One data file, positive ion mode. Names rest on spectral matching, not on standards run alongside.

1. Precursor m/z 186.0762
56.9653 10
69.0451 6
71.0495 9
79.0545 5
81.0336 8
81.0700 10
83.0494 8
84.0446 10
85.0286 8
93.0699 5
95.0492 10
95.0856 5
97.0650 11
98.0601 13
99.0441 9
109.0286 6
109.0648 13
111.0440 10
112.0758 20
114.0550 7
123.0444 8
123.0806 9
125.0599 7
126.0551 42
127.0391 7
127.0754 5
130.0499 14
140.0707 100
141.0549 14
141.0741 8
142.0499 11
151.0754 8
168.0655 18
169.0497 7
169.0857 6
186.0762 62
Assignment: Composition C8H12NO4+; not identified further. Observed at 24 s.
Assigned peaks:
m/z 71.0495 C4H7O+
m/z 79.0545 C6H7+
m/z 81.0336 C5H5O+
m/z 81.0700 C6H9+
m/z 83.0494 C5H7O+
m/z 84.0446 C4H6NO+
m/z 85.0286 C4H5O2+
m/z 93.0699 C7H9+ loss of CH3NO4
m/z 95.0492 C6H7O+ loss of C2H5NO3
m/z 95.0856 C7H11+ loss of CHNO4
m/z 97.0650 C6H9O+ loss of C2H3NO3
m/z 98.0601 C5H8NO+ loss of C3H4O3
m/z 99.0441 C5H7O2+ loss of C3H5NO2
m/z 109.0286 C6H5O2+ loss of C2H7NO2
m/z 109.0648 C7H9O+ loss of CH3NO3
m/z 111.0440 C6H7O2+ loss of C2H5NO2
m/z 112.0758 C6H10NO+ loss of C2H2O3
m/z 114.0550 C5H8NO2+ loss of C3H4O2
m/z 123.0444 C7H7O2+ loss of CH5NO2
m/z 125.0599 C7H9O2+ loss of CH3NO2
m/z 126.0551 C6H8NO2+ loss of C2H4O2
m/z 127.0391 C6H7O3+ loss of C2H5NO
m/z 127.0754 C7H11O2+ loss of CHNO2
m/z 130.0499 C5H8NO3+ loss of C3H4O
m/z 140.0707 C7H10NO2+ loss of CH2O2
m/z 141.0549 C7H9O3+ loss of CH3NO
m/z 142.0499 C6H8NO3+ loss of C2H4O
m/z 168.0655 C8H10NO3+ loss of H2O
m/z 169.0497 C8H9O4+ loss of NH3
m/z 186.0762 C8H12NO4+ (precursor)

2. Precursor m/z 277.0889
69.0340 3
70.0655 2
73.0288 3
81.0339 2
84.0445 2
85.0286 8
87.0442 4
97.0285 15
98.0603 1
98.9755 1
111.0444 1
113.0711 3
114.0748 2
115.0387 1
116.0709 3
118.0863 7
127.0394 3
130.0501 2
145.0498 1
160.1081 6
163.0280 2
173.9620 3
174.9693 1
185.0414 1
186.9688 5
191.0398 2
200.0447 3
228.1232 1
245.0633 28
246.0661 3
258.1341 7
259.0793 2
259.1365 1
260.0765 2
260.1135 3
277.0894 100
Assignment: Likely formula C9H18O8 ([M+Na]+, ion C9H18NaO8+). Observed at 19 s.
Chance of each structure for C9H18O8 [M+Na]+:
2-methoxy-6-(1,2,3-trihydroxypropyl)oxane-3,4,5-triol, COC1OC(C(O)C(O)CO)C(O)C(O)C1O: 0.10
COC1(CO)OC(C(O)CO)C(O)C(O)C1O (in silico): 0.05
not listed: 0.85
Assigned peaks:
m/z 69.0340 C4H5O+
m/z 73.0288 C3H5O2+
m/z 81.0339 C5H5O+
m/z 85.0286 C4H5O2+
m/z 87.0442 C4H7O2+
m/z 97.0285 C5H5O2+
m/z 127.0394 C6H7O3+
m/z 145.0498 C6H9O4+
m/z 185.0414 C6H10NaO5+ loss of C3H8O3
m/z 245.0633 C8H14NaO7+ loss of CH4O
m/z 259.0793 C9H16NaO7+ loss of H2O
m/z 277.0894 C9H18NaO8+ (precursor)

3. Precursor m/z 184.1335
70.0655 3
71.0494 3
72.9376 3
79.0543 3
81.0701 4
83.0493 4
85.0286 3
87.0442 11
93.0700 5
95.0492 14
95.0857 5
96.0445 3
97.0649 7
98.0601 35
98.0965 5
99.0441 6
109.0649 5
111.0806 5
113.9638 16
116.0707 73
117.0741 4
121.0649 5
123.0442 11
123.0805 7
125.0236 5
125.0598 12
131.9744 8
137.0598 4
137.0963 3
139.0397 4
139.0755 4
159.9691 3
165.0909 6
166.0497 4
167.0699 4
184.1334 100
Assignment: Likely formula C10H17NO2 ([M+H]+, ion C10H18NO2+). Observed at 25 s.
Assigned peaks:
m/z 70.0655 C4H8N+
m/z 71.0494 C4H7O+
m/z 79.0543 C6H7+
m/z 81.0701 C6H9+
m/z 83.0493 C5H7O+
m/z 85.0286 C4H5O2+ loss of C6H13N
m/z 87.0442 C4H7O2+ loss of C6H11N
m/z 93.0700 C7H9+ loss of C3H9NO2
m/z 95.0492 C6H7O+ loss of C4H11NO
m/z 95.0857 C7H11+ loss of C3H7NO2
m/z 96.0445 C5H6NO+ loss of C5H12O
m/z 97.0649 C6H9O+ loss of C4H9NO
m/z 98.0601 C5H8NO+ loss of C5H10O
m/z 98.0965 C6H12N+ loss of C4H6O2
m/z 99.0441 C5H7O2+ loss of C5H11N
m/z 109.0649 C7H9O+ loss of C3H9NO
m/z 111.0806 C7H11O+ loss of C3H7NO
m/z 116.0707 C5H10NO2+ loss of C5H8
m/z 121.0649 C8H9O+ loss of C2H9NO
m/z 125.0598 C7H9O2+ loss of C3H9N
m/z 137.0963 C9H13O+ loss of CH5NO
m/z 139.0755 C8H11O2+ loss of C2H7N
m/z 184.1334 C10H18NO2+ (precursor)

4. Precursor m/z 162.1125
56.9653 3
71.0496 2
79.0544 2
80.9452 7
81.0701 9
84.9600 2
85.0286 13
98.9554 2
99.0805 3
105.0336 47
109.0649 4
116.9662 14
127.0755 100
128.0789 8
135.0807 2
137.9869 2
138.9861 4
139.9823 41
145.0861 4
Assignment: Likely formula C7H12O3 ([M+NH4]+, ion C7H16NO3+). Observed at 34 s.
Assigned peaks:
m/z 81.0701 C6H9+ loss of CH7NO3
m/z 85.0286 C4H5O2+ loss of C3H11NO
m/z 127.0755 C7H11O2+ loss of H2O + NH3

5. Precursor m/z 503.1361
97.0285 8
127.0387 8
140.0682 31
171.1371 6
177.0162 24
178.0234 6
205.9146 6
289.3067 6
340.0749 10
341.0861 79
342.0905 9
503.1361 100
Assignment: Likely formula C19H28O14 ([M+Na]+, ion C19H28NaO14+). Likely class: Organooxygen compounds. Observed at 24 s.
Chance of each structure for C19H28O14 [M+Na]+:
COc1cc(O)cc(OC2OC(CO)C(O)C(O)C2O)c1OC1OC(CO)C(O)C(O)C1O (in silico): 0.11
COc1c(OC2OC(CO)C(O)C(O)C2O)ccc(OC2OC(CO)C(O)C(O)C2O)c1O (in silico): 0.04
COc1cc(OC2OC(CO)C(O)C(O)C2O)cc(O)c1OC1OC(CO)C(O)C(O)C1O (in silico): 0.04
not listed: 0.81
Assigned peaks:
m/z 97.0285 C5H5O2+
m/z 127.0387 C6H7O3+
m/z 171.1371 C10H19O2+
m/z 177.0162 C7H6NaO4+
m/z 340.0749 C13H17NaO9+•
m/z 503.1361 C19H28NaO14+ (precursor)

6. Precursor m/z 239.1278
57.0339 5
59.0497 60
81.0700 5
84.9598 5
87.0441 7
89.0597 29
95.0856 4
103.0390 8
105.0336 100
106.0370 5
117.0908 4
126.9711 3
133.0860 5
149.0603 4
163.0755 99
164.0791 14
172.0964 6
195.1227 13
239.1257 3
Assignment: Likely formula C13H18O4 ([M+H]+, ion C13H19O4+). Observed at 7 s.
Chance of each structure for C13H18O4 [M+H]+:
2-[2-(2-methoxyethoxy)ethoxy]-1-phenylethanone, COCCOCCOCC(=O)c1ccccc1: 0.14
1-(2-hydroxypropoxy)propan-2-yl benzoate, CC(O)COCC(C)OC(=O)c1ccccc1: 0.09
not listed: 0.77
Assigned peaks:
m/z 57.0339 C3H5O+
m/z 59.0497 C3H7O+
m/z 81.0700 C6H9+
m/z 87.0441 C4H7O2+
m/z 89.0597 C4H9O2+
m/z 103.0390 C4H7O3+
m/z 105.0336 C7H5O+
m/z 133.0860 C6H13O3+
m/z 163.0755 C10H11O2+ loss of C3H8O2
m/z 239.1257 C13H19O4+ (precursor)

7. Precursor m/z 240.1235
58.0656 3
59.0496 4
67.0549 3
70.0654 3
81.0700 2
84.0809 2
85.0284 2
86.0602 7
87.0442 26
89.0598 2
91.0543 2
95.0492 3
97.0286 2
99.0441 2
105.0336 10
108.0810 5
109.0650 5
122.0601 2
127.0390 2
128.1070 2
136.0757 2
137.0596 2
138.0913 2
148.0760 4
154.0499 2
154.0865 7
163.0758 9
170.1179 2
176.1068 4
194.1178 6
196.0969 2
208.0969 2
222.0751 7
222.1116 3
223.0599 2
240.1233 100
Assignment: Ion formula probably C12H18NO4+. Observed at 23 s.
Assigned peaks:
m/z 58.0656 C3H8N+
m/z 59.0496 C3H7O+
m/z 67.0549 C5H7+
m/z 70.0654 C4H8N+
m/z 81.0700 C6H9+
m/z 84.0809 C5H10N+
m/z 85.0284 C4H5O2+
m/z 86.0602 C4H8NO+
m/z 87.0442 C4H7O2+
m/z 89.0598 C4H9O2+
m/z 91.0543 C7H7+
m/z 95.0492 C6H7O+
m/z 97.0286 C5H5O2+
m/z 99.0441 C5H7O2+
m/z 105.0336 C7H5O+
m/z 108.0810 C7H10N+
m/z 109.0650 C7H9O+
m/z 122.0601 C7H8NO+
m/z 127.0390 C6H7O3+
m/z 128.1070 C7H14NO+
m/z 136.0757 C8H10NO+
m/z 137.0596 C8H9O2+
m/z 138.0913 C8H12NO+
m/z 148.0760 C9H10NO+ loss of C3H8O3
m/z 154.0499 C7H8NO3+ loss of C5H10O
m/z 154.0865 C8H12NO2+ loss of C4H6O2
m/z 163.0758 C10H11O2+ loss of C2H7NO2
m/z 170.1179 C9H16NO2+ loss of C3H2O2
m/z 176.1068 C11H14NO+ loss of CH2O2 + H2O
m/z 194.1178 C11H16NO2+ loss of CH2O2
m/z 196.0969 C10H14NO3+ loss of C2H4O
m/z 208.0969 C11H14NO3+ loss of CH4O
m/z 222.1116 C12H16NO3+ loss of H2O
m/z 240.1233 C12H18NO4+ (precursor)

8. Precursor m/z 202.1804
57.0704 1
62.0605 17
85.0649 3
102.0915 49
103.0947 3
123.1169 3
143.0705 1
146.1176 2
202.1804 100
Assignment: Level 2: 4-Hydroxy-1-(2-hydroxyethyl)-2,2,6,6-tetramethylpiperidine | C11H23NO2 | [M+H]+ | CC1(C)CC(O)CC(C)(C)N1CCO. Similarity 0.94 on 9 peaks. Observed at 20 s.
Assigned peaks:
m/z 62.0605 C2H8NO+
m/z 85.0649 C5H9O+
m/z 102.0915 C5H12NO+
m/z 123.1169 C9H15+ loss of C2H9NO2
m/z 146.1176 C7H16NO2+ loss of C4H8
m/z 202.1804 C11H24NO2+ (precursor)

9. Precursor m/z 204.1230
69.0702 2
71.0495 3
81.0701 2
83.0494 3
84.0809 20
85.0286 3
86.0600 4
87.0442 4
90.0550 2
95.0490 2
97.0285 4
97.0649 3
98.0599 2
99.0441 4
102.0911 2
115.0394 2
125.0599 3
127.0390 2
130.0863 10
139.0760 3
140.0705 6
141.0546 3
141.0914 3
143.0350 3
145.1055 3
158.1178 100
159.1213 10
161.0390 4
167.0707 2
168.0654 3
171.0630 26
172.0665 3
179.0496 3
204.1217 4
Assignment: Composition C9H18NO4+; not identified further. Observed at 27 s.
Assigned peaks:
m/z 84.0809 C5H10N+
m/z 86.0600 C4H8NO+
m/z 87.0442 C4H7O2+
m/z 130.0863 C6H12NO2+ loss of C3H6O2
m/z 140.0705 C7H10NO2+ loss of C2H8O2
m/z 158.1178 C8H16NO2+ loss of CH2O2
m/z 204.1217 C9H18NO4+ (precursor)

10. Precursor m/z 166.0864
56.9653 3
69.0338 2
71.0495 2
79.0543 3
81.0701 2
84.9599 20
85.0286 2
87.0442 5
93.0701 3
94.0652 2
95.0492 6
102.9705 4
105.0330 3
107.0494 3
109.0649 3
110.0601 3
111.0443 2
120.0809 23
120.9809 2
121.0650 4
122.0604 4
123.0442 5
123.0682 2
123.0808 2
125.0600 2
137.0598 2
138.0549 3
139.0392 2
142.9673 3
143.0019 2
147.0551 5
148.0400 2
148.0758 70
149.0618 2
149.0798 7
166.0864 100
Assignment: Composition C9H12NO2+; not identified further. Observed at 22 s.
Assigned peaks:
m/z 79.0543 C6H7+ loss of C3H5NO2
m/z 87.0442 C4H7O2+ loss of C5H5N
m/z 95.0492 C6H7O+ loss of C3H5NO
m/z 107.0494 C7H7O+ loss of C2H5NO
m/z 109.0649 C7H9O+ loss of C2H3NO
m/z 110.0601 C6H8NO+ loss of C3H4O
m/z 120.0809 C8H10N+ loss of CH2O2
m/z 121.0650 C8H9O+ loss of CH3NO
m/z 122.0604 C7H8NO+ loss of C2H4O
m/z 123.0442 C7H7O2+ loss of C2H5N
m/z 148.0758 C9H10NO+ loss of H2O
m/z 166.0864 C9H12NO2+ (precursor)

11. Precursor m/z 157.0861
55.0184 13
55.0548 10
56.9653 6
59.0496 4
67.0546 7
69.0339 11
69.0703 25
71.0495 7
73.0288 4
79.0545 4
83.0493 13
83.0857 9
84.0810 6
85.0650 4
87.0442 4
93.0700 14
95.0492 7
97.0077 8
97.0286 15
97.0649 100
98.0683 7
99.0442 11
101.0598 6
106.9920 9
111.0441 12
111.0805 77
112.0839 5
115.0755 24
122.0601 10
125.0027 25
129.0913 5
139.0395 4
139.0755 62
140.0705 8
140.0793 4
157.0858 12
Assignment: Composition C8H13O3+; not identified further. Observed at 27 s.
Assigned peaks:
m/z 55.0184 C3H3O+
m/z 55.0548 C4H7+
m/z 67.0546 C5H7+ loss of C3H6O3
m/z 69.0339 C4H5O+ loss of C4H8O2
m/z 69.0703 C5H9+ loss of C3H4O3
m/z 71.0495 C4H7O+ loss of C4H6O2
m/z 73.0288 C3H5O2+ loss of C5H8O
m/z 79.0545 C6H7+ loss of C2H6O3
m/z 83.0493 C5H7O+ loss of C3H6O2
m/z 83.0857 C6H11+ loss of C2H2O3
m/z 87.0442 C4H7O2+ loss of C4H6O
m/z 93.0700 C7H9+ loss of CH2O2 + H2O
m/z 95.0492 C6H7O+ loss of C2H6O2
m/z 97.0286 C5H5O2+ loss of C3H8O
m/z 97.0649 C6H9O+ loss of C2H4O2
m/z 99.0442 C5H7O2+ loss of C3H6O
m/z 101.0598 C5H9O2+ loss of C3H4O
m/z 111.0441 C6H7O2+ loss of C2H6O
m/z 111.0805 C7H11O+ loss of CH2O2
m/z 115.0755 C6H11O2+ loss of C2H2O
m/z 129.0913 C7H13O2+ loss of CO
m/z 139.0755 C8H11O2+ loss of H2O
m/z 157.0858 C8H13O3+ (precursor)

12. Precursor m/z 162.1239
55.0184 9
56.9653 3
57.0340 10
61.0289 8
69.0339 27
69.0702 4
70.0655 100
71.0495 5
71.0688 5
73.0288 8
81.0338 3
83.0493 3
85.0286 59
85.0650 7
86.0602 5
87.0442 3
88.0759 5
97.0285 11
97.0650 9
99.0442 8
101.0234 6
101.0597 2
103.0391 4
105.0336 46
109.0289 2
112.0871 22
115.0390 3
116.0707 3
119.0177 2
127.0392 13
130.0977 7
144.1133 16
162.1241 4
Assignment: Likely formula C6H15N3O2 ([M+H]+, ion C6H16N3O2+). Observed at 21 s.
Assigned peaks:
m/z 55.0184 C3H3O+
m/z 57.0340 C3H5O+
m/z 61.0289 C2H5O2+
m/z 69.0339 C4H5O+ loss of C2H11N3O
m/z 70.0655 C4H8N+ loss of C2H8N2O2
m/z 71.0495 C4H7O+ loss of C2H9N3O
m/z 73.0288 C3H5O2+ loss of C3H11N3
m/z 85.0286 C4H5O2+ loss of C2H11N3
m/z 85.0650 C5H9O+ loss of CH7N3O
m/z 86.0602 C4H8NO+ loss of C2H8N2O
m/z 88.0759 C4H10NO+ loss of C2H6N2O
m/z 112.0871 C5H10N3+ loss of CH6O2
m/z 130.0977 C5H12N3O+ loss of CH4O
m/z 144.1133 C6H14N3O+ loss of H2O
m/z 162.1241 C6H16N3O2+ (precursor)

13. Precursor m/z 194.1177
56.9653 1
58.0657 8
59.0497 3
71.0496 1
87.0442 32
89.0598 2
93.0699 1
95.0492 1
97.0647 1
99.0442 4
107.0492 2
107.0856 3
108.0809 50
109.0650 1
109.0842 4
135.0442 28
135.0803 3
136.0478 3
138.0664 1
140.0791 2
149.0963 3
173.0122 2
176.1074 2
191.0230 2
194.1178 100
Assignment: Composition C11H16NO2+; not identified further. Observed at 25 s.
Assigned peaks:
m/z 58.0657 C3H8N+
m/z 59.0497 C3H7O+
m/z 87.0442 C4H7O2+
m/z 99.0442 C5H7O2+ loss of C6H9N
m/z 107.0492 C7H7O+ loss of C4H9NO
m/z 107.0856 C8H11+ loss of C3H5NO2
m/z 108.0809 C7H10N+ loss of C4H6O2
m/z 135.0442 C8H7O2+ loss of C3H9N
m/z 135.0803 C9H11O+ loss of C2H5NO
m/z 149.0963 C10H13O+ loss of CH3NO
m/z 194.1178 C11H16NO2+ (precursor)

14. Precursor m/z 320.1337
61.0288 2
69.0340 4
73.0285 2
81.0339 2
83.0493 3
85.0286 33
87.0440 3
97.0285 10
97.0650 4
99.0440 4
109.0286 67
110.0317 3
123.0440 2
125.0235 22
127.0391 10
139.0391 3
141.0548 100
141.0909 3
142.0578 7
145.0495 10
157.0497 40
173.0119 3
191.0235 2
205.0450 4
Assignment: Likely formula C13H18O8 ([M+NH4]+, ion C13H22NO8+). Likely class: Organooxygen compounds. Observed at 29 s.
Chance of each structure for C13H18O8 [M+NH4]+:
Methoxybenzenediol + O-Hex, COc1cc(O)ccc1OC1OC(CO)C(O)C(O)C1O: 0.26
COc1cc(O)cc(OC2OC(CO)C(O)C(O)C2O)c1: 0.13
Tachioside, COc1cc(OC2OC(CO)C(O)C(O)C2O)ccc1O: 0.12
COc1ccc(O)c(OC2OC(CO)C(O)C(O)C2O)c1: 0.07
COc1c(O)cccc1OC1OC(CO)C(O)C(O)C1O: 0.06
not listed: 0.36
Assigned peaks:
m/z 69.0340 C4H5O+
m/z 85.0286 C4H5O2+
m/z 97.0285 C5H5O2+
m/z 109.0286 C6H5O2+
m/z 125.0235 C6H5O3+
m/z 127.0391 C6H7O3+
m/z 141.0548 C7H9O3+
m/z 145.0495 C6H9O4+
m/z 157.0497 C7H9O4+

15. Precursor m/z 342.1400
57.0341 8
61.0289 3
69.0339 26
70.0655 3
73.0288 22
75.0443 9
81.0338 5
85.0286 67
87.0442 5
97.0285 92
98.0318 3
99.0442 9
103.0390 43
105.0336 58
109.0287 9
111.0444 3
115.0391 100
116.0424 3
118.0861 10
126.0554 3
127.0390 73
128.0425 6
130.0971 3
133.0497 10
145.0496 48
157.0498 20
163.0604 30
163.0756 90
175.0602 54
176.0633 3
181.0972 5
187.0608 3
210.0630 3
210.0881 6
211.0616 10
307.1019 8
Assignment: Likely formula C12H20O10 ([M+NH4]+, ion C12H24NO10+). Observed at 21 s.
Assigned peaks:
m/z 57.0341 C3H5O+
m/z 69.0339 C4H5O+
m/z 73.0288 C3H5O2+
m/z 75.0443 C3H7O2+
m/z 81.0338 C5H5O+
m/z 85.0286 C4H5O2+
m/z 87.0442 C4H7O2+
m/z 97.0285 C5H5O2+
m/z 99.0442 C5H7O2+
m/z 103.0390 C4H7O3+
m/z 105.0336 C7H5O+
m/z 109.0287 C6H5O2+
m/z 115.0391 C5H7O3+
m/z 127.0390 C6H7O3+
m/z 133.0497 C5H9O4+
m/z 145.0496 C6H9O4+
m/z 157.0498 C7H9O4+
m/z 163.0604 C6H11O5+
m/z 163.0756 C10H11O2+
m/z 175.0602 C7H11O5+
m/z 211.0616 C10H11O5+
m/z 307.1019 C12H19O9+ loss of H2O + NH3

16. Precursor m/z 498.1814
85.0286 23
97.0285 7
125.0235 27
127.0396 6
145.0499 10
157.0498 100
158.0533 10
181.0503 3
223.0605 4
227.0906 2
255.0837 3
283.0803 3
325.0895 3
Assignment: Likely formula C19H28O14 ([M+NH4]+, ion C19H32NO14+). Observed at 25 s.
Chance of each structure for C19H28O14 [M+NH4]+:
COc1cc(OC2OC(COC3OC(CO)C(O)C(O)C3O)C(O)C(O)C2O)cc(O)c1O (in silico): 0.09
COc1c(O)cc(OC2OC(COC3OC(CO)C(O)C(O)C3O)C(O)C(O)C2O)cc1O (in silico): 0.04
not listed: 0.87
Assigned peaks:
m/z 85.0286 C4H5O2+
m/z 97.0285 C5H5O2+
m/z 125.0235 C6H5O3+
m/z 127.0396 C6H7O3+
m/z 145.0499 C6H9O4+
m/z 157.0498 C7H9O4+

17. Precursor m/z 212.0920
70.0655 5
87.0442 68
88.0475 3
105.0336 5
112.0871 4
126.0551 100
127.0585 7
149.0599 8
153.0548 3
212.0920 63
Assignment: Composition C10H14NO4+; not identified further. Likely class: Pyridines and derivatives. Observed at 25 s.
Chance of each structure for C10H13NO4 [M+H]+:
4-(3-hydroxy-2-methyl-4-oxo-1-pyridinyl)butanoic acid, Cc1c(O)c(=O)ccn1CCCC(=O)O: 0.27
not listed: 0.73
Assigned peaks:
m/z 70.0655 C4H8N+
m/z 87.0442 C4H7O2+
m/z 105.0336 C7H5O+
m/z 126.0551 C6H8NO2+ loss of C4H6O2
m/z 149.0599 C9H9O2+ loss of CH5NO2
m/z 212.0920 C10H14NO4+ (precursor)

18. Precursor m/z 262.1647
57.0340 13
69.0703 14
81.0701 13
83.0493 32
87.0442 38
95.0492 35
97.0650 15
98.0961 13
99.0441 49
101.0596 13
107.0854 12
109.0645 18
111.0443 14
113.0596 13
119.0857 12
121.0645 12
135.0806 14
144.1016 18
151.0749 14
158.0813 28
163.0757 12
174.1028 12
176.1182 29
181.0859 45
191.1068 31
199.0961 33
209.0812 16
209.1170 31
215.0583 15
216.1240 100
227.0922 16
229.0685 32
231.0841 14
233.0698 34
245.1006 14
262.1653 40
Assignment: Composition C12H24NO5+; not identified further. Observed at 33 s.
Assigned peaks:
m/z 57.0340 C3H5O+
m/z 69.0703 C5H9+
m/z 81.0701 C6H9+
m/z 83.0493 C5H7O+
m/z 87.0442 C4H7O2+
m/z 95.0492 C6H7O+
m/z 97.0650 C6H9O+
m/z 99.0441 C5H7O2+
m/z 101.0596 C5H9O2+
m/z 107.0854 C8H11+
m/z 109.0645 C7H9O+
m/z 111.0443 C6H7O2+
m/z 113.0596 C6H9O2+
m/z 119.0857 C9H11+
m/z 121.0645 C8H9O+
m/z 135.0806 C9H11O+
m/z 151.0749 C9H11O2+
m/z 158.0813 C7H12NO3+
m/z 163.0757 C10H11O2+ loss of C2H13NO3
m/z 181.0859 C10H13O3+ loss of C2H11NO2
m/z 191.1068 C12H15O2+ loss of H9NO3
m/z 199.0961 C10H15O4+ loss of C2H9NO
m/z 209.1170 C12H17O3+ loss of 2 H2O + NH3
m/z 216.1240 C10H18NO4+ loss of C2H6O
m/z 262.1653 C12H24NO5+ (precursor)

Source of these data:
Sample origin: Homo sapiens
MS platform: Q Exactive
Sample metadata: material: arm skin swab; time: day 2; extract: ethanol-water (9:1); method: C18 reverse phase, positive ESI, Q Exactive
MassIVE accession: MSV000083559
